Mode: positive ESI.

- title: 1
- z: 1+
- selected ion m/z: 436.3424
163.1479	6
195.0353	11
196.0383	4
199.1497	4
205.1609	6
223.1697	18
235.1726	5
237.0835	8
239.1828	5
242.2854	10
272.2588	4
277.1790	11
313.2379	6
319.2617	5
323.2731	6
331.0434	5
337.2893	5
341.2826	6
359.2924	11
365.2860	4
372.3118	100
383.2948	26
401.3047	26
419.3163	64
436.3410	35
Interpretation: The ion is C26H46NO4+. RT 63 s.
Peak assignments: 163.1479 = C12H19+; 199.1497 = C15H19+; 223.1697 = C14H23O2+; 242.2854 = C16H36N+; 272.2588 = C16H34NO2+; 277.1790 = C17H25O3+; 313.2379 = C18H33O4+; 323.2731 = C24H35+; 337.2893 = C25H37+; 365.2860 = C26H37O+; 372.3118 = C21H42NO4+; 383.2948 = C26H39O2+; 401.3047 = C26H41O3+; 419.3163 = C26H43O4+; 436.3410 = C26H46NO4+ (precursor)

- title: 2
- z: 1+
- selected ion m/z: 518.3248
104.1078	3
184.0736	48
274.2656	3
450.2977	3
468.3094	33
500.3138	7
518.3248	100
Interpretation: lysophosphatidylcholine; LPC 18:3; C26H48NO7P; [M+H]+. Double-bond position and branching are not determined. RT 63 s.
Peak assignments: 104.1078 = C5H14NO+; 184.0736 = C5H15NO4P+; 450.2977 = C22H45NO6P+; 468.3094 = C22H47NO7P+; 500.3138 = C26H47NO6P+; 518.3248 = C26H49NO7P+ (precursor)

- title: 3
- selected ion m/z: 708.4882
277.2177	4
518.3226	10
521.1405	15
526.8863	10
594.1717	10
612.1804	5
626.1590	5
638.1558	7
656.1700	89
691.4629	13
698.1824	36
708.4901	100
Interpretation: Unassigned. RT 64 s.

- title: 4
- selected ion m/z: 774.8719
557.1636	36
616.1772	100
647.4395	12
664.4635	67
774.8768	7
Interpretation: Unknown. RT 69 s.

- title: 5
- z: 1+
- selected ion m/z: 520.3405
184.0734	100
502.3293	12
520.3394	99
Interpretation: The ion is C26H51NO7P+. RT 71 s.
Peak assignments: 184.0734 = C5H15NO4P+; 502.3293 = C26H49NO6P+; 520.3394 = C26H51NO7P+ (precursor)

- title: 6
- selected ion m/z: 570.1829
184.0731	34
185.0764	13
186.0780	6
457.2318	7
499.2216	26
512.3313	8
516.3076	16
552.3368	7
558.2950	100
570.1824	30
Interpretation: No confident match or formula. RT 74 s.

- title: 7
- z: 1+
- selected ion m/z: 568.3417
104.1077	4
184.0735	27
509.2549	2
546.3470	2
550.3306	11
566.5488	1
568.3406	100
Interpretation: Fragments are those of a lysophosphatidylcholine. Mass fits LPC 22:6, C30H50NO7P, as [M+H]+. Double-bond position and branching are not determined. RT 80 s.
Peak assignments: 104.1077 = C5H14NO+; 184.0735 = C5H15NO4P+; 550.3306 = C30H49NO6P+; 568.3406 = C30H51NO7P+ (precursor)

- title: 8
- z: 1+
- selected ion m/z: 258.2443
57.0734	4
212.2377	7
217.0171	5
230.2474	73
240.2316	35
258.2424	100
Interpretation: Likely formula C15H31NO2 ([M+H]+, ion C15H32NO2+). RT 80 s.
Peak assignments: 212.2377 = C14H30N+; 230.2474 = C14H32NO+; 240.2316 = C15H30NO+; 258.2424 = C15H32NO2+ (precursor)

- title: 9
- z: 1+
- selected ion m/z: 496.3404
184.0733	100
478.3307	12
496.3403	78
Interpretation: The ion is C24H51NO7P+. RT 88 s.
Peak assignments: 184.0733 = C5H15NO4P+; 478.3307 = C24H49NO6P+; 496.3403 = C24H51NO7P+ (precursor)

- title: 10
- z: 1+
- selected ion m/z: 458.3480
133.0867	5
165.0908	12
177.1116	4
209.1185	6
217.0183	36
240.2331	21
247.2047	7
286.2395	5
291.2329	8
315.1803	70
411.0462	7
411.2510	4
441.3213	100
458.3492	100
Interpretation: The ion is C25H48NO6+. RT 90 s.
Peak assignments: 165.0908 = C10H13O2+; 209.1185 = C12H17O3+; 240.2331 = C15H30NO+; 286.2395 = C16H32NO3+; 315.1803 = C16H27O6+; 441.3213 = C25H45O6+; 458.3492 = C25H48NO6+ (precursor)

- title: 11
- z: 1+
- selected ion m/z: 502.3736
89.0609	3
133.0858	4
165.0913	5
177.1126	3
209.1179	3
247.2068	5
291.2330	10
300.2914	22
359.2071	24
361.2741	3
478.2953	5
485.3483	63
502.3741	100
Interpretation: The ion is C27H52NO7+. RT 91 s.
Peak assignments: 165.0913 = C10H13O2+; 209.1179 = C12H17O3+; 247.2068 = C17H27O+; 300.2914 = C18H38NO2+; 359.2071 = C18H31O7+; 485.3483 = C27H49O7+; 502.3741 = C27H52NO7+ (precursor)

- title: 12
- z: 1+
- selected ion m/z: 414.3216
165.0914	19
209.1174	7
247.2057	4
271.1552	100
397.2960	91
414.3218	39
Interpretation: The ion is C23H44NO5+. RT 95 s.
Peak assignments: 165.0914 = C10H13O2+; 209.1174 = C12H17O3+; 271.1552 = C14H23O5+; 397.2960 = C23H41O5+; 414.3218 = C23H44NO5+ (precursor)

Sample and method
Source: Mus musculus
Study design: Agouti mouse dams were fed control, Mediterranean or western diets before and during pregnancy and lactation. Plasma lipidomics of offspring at about 10 months of age tests whether prenatal diet changes lipid composition and metabolic risk.
Run details: treatment: control diet (maternal); time: 10.4 months of age; method: QTOF positive mode; material: plasma
Title: Metabolomics Workbench ST000779 - GNPS - Lipidomics pilot project for mice exposure to bisphenol A and high fat diets
MassIVE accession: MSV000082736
